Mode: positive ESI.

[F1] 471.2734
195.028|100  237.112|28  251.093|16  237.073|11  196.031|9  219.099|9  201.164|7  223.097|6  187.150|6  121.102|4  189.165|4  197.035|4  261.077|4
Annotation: The ion is C28H39O6+. (p = 0.99). RT 400 s.
Annotated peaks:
121.102 C9H13+
195.028 C9H7O5+
201.164 C15H21+
223.097 C12H15O4+
237.112 C13H17O4+

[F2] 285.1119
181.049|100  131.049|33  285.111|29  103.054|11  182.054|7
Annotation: Level 3: related to the [M+H]+ ion of Pinocembrin, O=C1CC(c2ccccc2)Oc2cc(O)cc(O)c21, with +C2H4 (+28.0313 Da). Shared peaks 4, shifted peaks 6. Ion C17H17O4+, neutral C17H16O4. RT 391 s.
Annotated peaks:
103.054 C8H7+ (loss of C9H10O4)
131.049 C9H7O+ (loss of C8H10O3)
181.049 C9H9O4+ (loss of C8H8)
285.111 precursor

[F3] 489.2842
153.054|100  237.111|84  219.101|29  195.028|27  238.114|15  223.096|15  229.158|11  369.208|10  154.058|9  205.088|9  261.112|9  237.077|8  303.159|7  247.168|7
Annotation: The ion is C28H41O7+. (p = 0.93). RT 401 s.
Annotated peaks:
153.054 C8H9O3+
195.028 C9H7O5+
219.101 C13H15O3+
223.096 C12H15O4+
229.158 C16H21O+
237.111 C13H17O4+
247.168 C16H23O2+
261.112 C15H17O4+
303.159 C18H23O4+ (loss of C10H18O3)
Possible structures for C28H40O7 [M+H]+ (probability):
CCCCOc1cc(C2Oc3cc(O)cc(OC)c3CC2O)cc(OCCCC)c1OCCCC (14%)
Bipolahydroquinone C, CC=C(C)C(=O)C(C)c1cc(O)c2c(c1O)OC1(C)CCC3OC(C(C)(C)O)CCC3(C)C1C2O (7%)
other (79%)

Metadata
Source given for the study: food metagenome
Instrument: maXis
This injection: treatment: raw; material: Red Guava; method: dilution 1x; extract: ethanol
Study: GFOP - Food - Plate16 fruit/veg
